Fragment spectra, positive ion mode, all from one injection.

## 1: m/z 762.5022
79.054 1
81.069 7 C6H9+
83.085 2
91.054 4 C7H7+
93.069 5 C7H9+
95.085 10 C7H11+
97.101 2
105.069 3
107.085 4 C8H11+
109.101 5 C8H13+
117.069 3
119.085 5 C9H11+
121.100 6 C9H13+
123.116 3
131.085 5 C10H11+
133.100 4
135.116 4
145.100 3
147.116 3
149.132 3
159.116 3
161.132 3
163.147 2
173.131 2
175.147 2
184.072 13 C5H15NO4P+
201.162 3
239.235 3
261.219 2
263.234 2
313.271 2
328.260 2
335.256 3
337.271 30 C21H37O3+
573.484 100 C37H65O4+ (C6H8NO4P lost)
621.484 39 C41H65O4+ (C2H8NO4P lost)
ID: The ion is C43H73NO8P+. Confidence 0.99. Eluted at 9.7 min. Collision energy 27.

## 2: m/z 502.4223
81.070 59 C6H9+
83.049 14 C5H7O+
83.085 11 C6H11+
93.069 25 C7H9+
95.085 74 C7H11+
97.101 11 C7H13+
105.069 18 C8H9+
107.085 48 C8H11+
109.101 100 C8H13+
119.085 28 C9H11+
121.101 60 C9H13+
123.116 49 C9H15+
127.111 14 C8H15O+
133.100 30 C10H13+
135.116 44 C10H15+
137.132 28 C10H17+
145.100 16 C11H13+
147.116 33 C11H15+
149.132 46 C11H17+
159.116 24 C12H15+
161.132 30 C12H17+
163.147 26 C12H19+
173.131 20 C13H17+
175.147 22 C13H19+
177.163 40 C13H21+
187.147 16 C14H19+
189.163 22 C14H21+
191.178 9 C14H23+
201.163 17 C15H21+
203.178 19 C15H23+
213.162 9 C16H21+
215.178 16 C16H23+
217.194 10 C16H25+
227.178 8 C17H23+
229.194 9 C17H25+
407.365 9 C30H47+ (C2H9NO3 lost)
ID: C32H56NO3+; most likely C32H52O3 as [M+NH4]+. No structure assigned. Confidence 0.95. Eluted at 9.2 min. Collision energy 27.

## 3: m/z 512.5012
228.231 3 C14H30NO+
255.230 2 C16H31O2+
256.262 30 C16H34NO+
274.273 1 C16H36NO2+
283.261 24 C18H35O2+
284.293 2 C18H38NO+
311.293 3 C20H39O2+
512.501 100 C32H66NO3+ (precursor)
ID: The ion is C32H66NO3+. Confidence 0.99. Eluted at 9.8 min. Collision energy 27.

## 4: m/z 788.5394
81.070 4
83.085 1
86.096 1
93.070 1
95.085 5 C7H11+
107.085 2
109.101 3
121.101 2
123.116 3
133.100 1
137.132 1
147.116 1
149.132 1
161.131 1
163.147 2
175.147 1
184.072 26 C5H15NO4P+
185.076 1
245.225 1
263.235 7 C18H31O+
319.261 2
337.271 4 C21H37O3+
599.500 100 C39H67O4+ (C3H12NO6P lost)
605.450 1
ID: The ion is C42H79NO10P+. Likely class: Glycerophospholipids. Confidence 0.92. Eluted at 9.6 min. Collision energy 27.

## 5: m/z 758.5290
81.069 8 C6H9+
83.085 3
86.096 2
93.069 3
95.085 9 C7H11+
97.101 5 C7H13+
107.085 3
109.101 6 C8H13+
111.116 2
119.085 3
120.965 5
121.101 4 C9H13+
123.116 4 C9H15+
133.100 3
135.116 3
147.116 4
149.132 3
161.131 3
163.147 3
164.007 10
175.147 2
184.072 100 C5H15NO4P+
245.225 6 C18H29+
263.235 10 C18H31O+
299.256 2
306.277 7 C20H36NO+
337.271 27 C21H37O3+
355.281 3
435.248 2
475.375 13 C30H51O4+
491.369 11 C30H51O5+
595.468 6
599.500 24 C39H67O4+ (C2H10NO5P lost)
617.450 15 C34H66O7P+ (C7H11NO2 lost)
617.510 45 C39H69O5+ (C2H8NO4P lost)
715.427 2
ID: The ion is C41H77NO9P+. Likely class: Glycerophospholipids. Confidence 0.92. Eluted at 9.2 min. Collision energy 27.

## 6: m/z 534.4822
207.100 10
256.262 70 C16H34NO+
284.293 8 C18H38NO+
534.482 100 C32H65NNaO3+ (precursor)
ID: The ion is C32H65NNaO3+. Another ion of the same compound would help confirm this. Confidence 0.93. Eluted at 9.7 min. Collision energy 27.

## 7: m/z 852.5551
81.070 3
83.085 1
85.101 1
95.085 4 C7H11+
97.101 1
109.101 3
123.116 2
137.132 1
239.235 3
263.235 3
313.272 1
575.500 100 C37H67O4+
ID: C43H83NO13P+; most likely C43H79O13P as [M+NH4]+. No structure assigned. Likely class: Glycerophospholipids. Confidence 0.99. Eluted at 9.9 min. Collision energy 27.

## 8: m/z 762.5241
81.070 8 C6H9+
83.085 3
91.054 5 C7H7+
93.070 5 C7H9+
95.085 9 C7H11+
105.069 3
107.085 5 C8H11+
109.101 5 C8H13+
117.069 2
119.085 6 C9H11+
120.965 3
121.100 6 C9H13+
123.116 3
131.085 5 C10H11+
133.100 4 C10H13+
135.116 5 C10H15+
145.100 3
147.116 2
148.845 2
149.132 2
159.116 3
161.131 3
163.147 2
164.007 6
173.131 2
175.147 2
184.072 16 C5H15NO4P+
201.162 3
239.236 3
263.236 2
335.256 2
337.272 34 C21H37O3+
391.281 2
573.484 100 C37H65O4+ (C3H12NO6P lost)
599.492 3
621.483 49 C34H70O7P+ (C6H7NO3 lost)
ID: C40H77NO10P+; most likely C40H73O10P as [M+NH4]+. No structure assigned. Confidence 0.92. Eluted at 9.7 min. Collision energy 27.

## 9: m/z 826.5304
86.096 12 C5H12N+
95.085 1
146.981 28 C2H5NaO4P+
184.072 20
337.271 4
465.234 2
487.219 3
549.485 4
621.483 6
643.466 100
643.517 4
767.455 18 C43H69NaO8P+ (C3H9N lost)
767.526 1
826.528 6 C46H78NNaO8P+ (precursor)
ID: C46H78NNaO8P+; most likely C46H78NO8P as [M+Na]+. No structure assigned. Confidence 0.98. Eluted at 9.8 min. Collision energy 27.

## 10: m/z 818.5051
86.096 35 C5H12N+
136.964 2
146.981 4
162.955 100 C2H5KO4P+
184.072 28
327.114 2
336.687 2
406.414 2
514.458 4
597.484 12
601.505 3
619.468 3
635.440 13
638.447 4
639.449 2
708.385 2
743.457 3
759.431 61 C41H69KO8P+ (C3H9N lost)
802.530 2
818.503 15 C44H78KNO8P+ (precursor)
ID: [M+K]+ of PC 36:5, C44H78NO8P. Another ion of the same compound would help confirm this. Confidence 0.92. Eluted at 9.9 min. Collision energy 27.

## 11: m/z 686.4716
79.054 1
81.069 4
83.085 2
93.069 3
95.085 7 C7H11+
97.100 2
107.085 3
109.100 3
111.116 1
121.101 6 C9H13+
123.116 3
133.100 3
135.116 3
137.131 1
152.030 2
161.131 2
169.057 3
173.132 1
184.072 2
211.204 4
261.219 3
285.240 2
304.261 2
347.217 2
348.222 1
413.248 1
429.270 11
430.272 12 C22H41NO5P+
538.457 1
539.461 5
545.404 2
545.453 100 C35H61O4+ (C2H8NO4P lost)
557.079 1
558.453 2
641.489 2
669.486 10
ID: [M+H]+ of PE 32:3, C37H68NO8P. Confidence 0.95. Eluted at 9.6 min. Collision energy 27.

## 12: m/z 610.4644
81.069 3
83.085 4
85.028 2
85.101 2
95.085 3
97.101 5 C7H13+
109.101 3
111.116 5 C8H15+
121.100 2
123.116 2
125.095 2
125.132 2
133.100 2
135.116 2
139.111 2
147.116 2
149.095 2
149.131 2
151.111 3
153.090 2
155.106 2
159.116 2
165.090 100 C10H13O2+
173.116 1
177.126 2
180.085 2
189.111 2
193.121 2
195.136 3
257.188 2
259.205 1
275.199 10 C18H27O2+
277.214 7 C18H29O2+
293.209 16 C18H29O3+
295.225 6 C18H31O3+
431.385 44 C29H51O2+ (C6H13NO5 lost)
ID: C35H64NO7+; most likely C35H60O7 as [M+NH4]+. No structure assigned. Confidence 0.94. Eluted at 9.2 min. Collision energy 27.
Structure candidates for C35H60O7 [M+NH4]+, most likely first: Cc1c(C)c2c(c(C)c1OC1OC(CO)C(O)C(O)C1O)CCC(C)(CCCC(C)CCCC(C)CCCC(C)C)O2 (0.47); Cc1c(C)c2c(c(C)c1OC1OC(C(O)CO)C(O)C1O)CCC(C)(CCCC(C)CCCC(C)CCCC(C)C)O2 (0.10); Cc1cc(COC2OC(CO)C(O)C(O)C2O)c(C)c2c1CCC(C)(CCCC(C)CCCC(C)CCCC(C)C)O2 (0.07); Cc1c(C)c2c(c(C)c1OC(=O)OCC(CO)(CO)CO)CCC(C)(CCCC(C)CCCC(C)CCCC(C)C)O2 (0.05); Cc1c(C)c2c(c(C)c1OC(=O)OCC(O)C(C)(O)CO)CCC(C)(CCCC(C)CCCC(C)CCCC(C)C)O2 (0.03); something else (0.28)

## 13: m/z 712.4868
81.070 5 C6H9+
83.085 2
93.070 3
95.085 5 C7H11+
97.100 1
105.069 1
107.085 2
109.101 3
119.085 1
121.101 7 C9H13+
123.116 3
133.100 1
135.116 5 C10H15+
137.131 2
147.116 2
149.132 2
151.047 1
152.031 1
161.131 1
163.147 1
169.058 2
219.209 2
237.220 4
261.220 2
304.261 2
311.256 1
335.255 2
429.270 8
430.273 11
565.475 3
571.469 100 C37H63O4+ (C2H8NO4P lost)
597.484 3
695.501 7
ID: C39H71NO8P+; most likely C39H70NO8P as [M+H]+. No structure assigned. Confidence 0.98. Eluted at 9.8 min. Collision energy 27.

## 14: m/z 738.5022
79.054 1
81.070 5 C6H9+
83.085 1
91.054 1
93.070 4
95.085 6 C7H11+
105.069 1
107.085 3
109.101 4
119.085 2
121.101 5 C9H13+
123.116 3
131.085 1
133.101 2
135.116 4
137.132 1
147.116 2
149.132 2
159.116 1
161.132 2
163.147 1
173.132 1
175.147 2
261.220 2
263.235 4
304.262 2
306.277 1
335.256 2
337.272 2
597.485 100 C39H65O4+ (C2H8NO4P lost)
ID: The ion is C41H73NO8P+. Likely class: Glycerophospholipids. Confidence 1.00. Eluted at 9.8 min. Collision energy 27.

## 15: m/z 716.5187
86.096 3
89.059 1
124.999 2
133.085 1
184.072 100 C5H15NO4P+
282.278 2
716.521 2 C39H75NO8P+ (precursor)
ID: C39H75NO8P+; most likely C39H74NO8P as [M+H]+. No structure assigned. Confidence 0.97. Eluted at 9.8 min. Collision energy 27.

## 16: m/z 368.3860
200.200 2 C12H26NO+ (C12H24 lost)
228.231 2 C14H30NO+ (C10H20 lost)
368.386 100 C24H50NO+ (precursor)
ID: C24H50NO+; most likely C24H49NO as [M+H]+. No structure assigned. Confidence 0.93. Eluted at 9.4 min. Collision energy 27.

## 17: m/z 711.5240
79.057 3
79.060 2
151.047 1 C5H8N2NaO2+
152.031 1 C5H7NNaO3+
169.057 2 C5H10N2NaO3+
184.072 1
412.243 1 C23H35NNaO4+
429.269 14
431.285 1
564.471 3
583.465 1
666.504 1 C40H69NNaO5+ (CH3NO lost)
694.497 6 C41H69NNaO6+ (NH3 lost)
711.524 100 C41H72N2NaO6+ (precursor)
ID: C41H72N2NaO6+; most likely C41H72N2O6 as [M+Na]+. No structure assigned. Likely class: Carboxylic acids and derivatives. Confidence 0.90. Eluted at 9.7 min. Collision energy 27.
Structure candidates for C41H72N2O6 [M+Na]+, most likely first: CCCCCC=CCC=CC(CCCCCCC(=O)NC(CCC(N)=O)C(=O)O)OC(=O)CCCCCCCC=CCCCCCCCC (in silico) (0.18); CCCCCCCCC=CCCCCCCCC(=O)OC(C)CCCC=CCC=CCCCCCCCC(=O)NC(CCC(N)=O)C(=O)O (in silico) (0.04); something else (0.78)

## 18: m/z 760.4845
81.070 1
95.085 1
109.101 1
120.965 34
121.101 1
145.997 2
164.007 68 C2H8NNaO4P+
184.072 18
185.076 1
263.236 1
437.204 4
439.219 3
457.231 1
597.484 33
601.512 1
619.466 100 C39H64NaO4+ (C2H8NO4P lost)
637.476 4
717.443 19 C39H67NaO8P+ (C2H5N lost)
760.484 10 C41H72NNaO8P+ (precursor)
ID: The ion is C41H72NNaO8P+. Likely class: Glycerophospholipids. Confidence 0.99. Eluted at 9.8 min. Collision energy 27.

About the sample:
Sample origin: Helicoverpa armigera
MS platform: Thermo Fusion Tribrid Orbitrap
Medium: artificial diet
Material: whole larvae
Time: mid response (12-24 h)
Treatment: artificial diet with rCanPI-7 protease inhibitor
Method: positive mode
Sample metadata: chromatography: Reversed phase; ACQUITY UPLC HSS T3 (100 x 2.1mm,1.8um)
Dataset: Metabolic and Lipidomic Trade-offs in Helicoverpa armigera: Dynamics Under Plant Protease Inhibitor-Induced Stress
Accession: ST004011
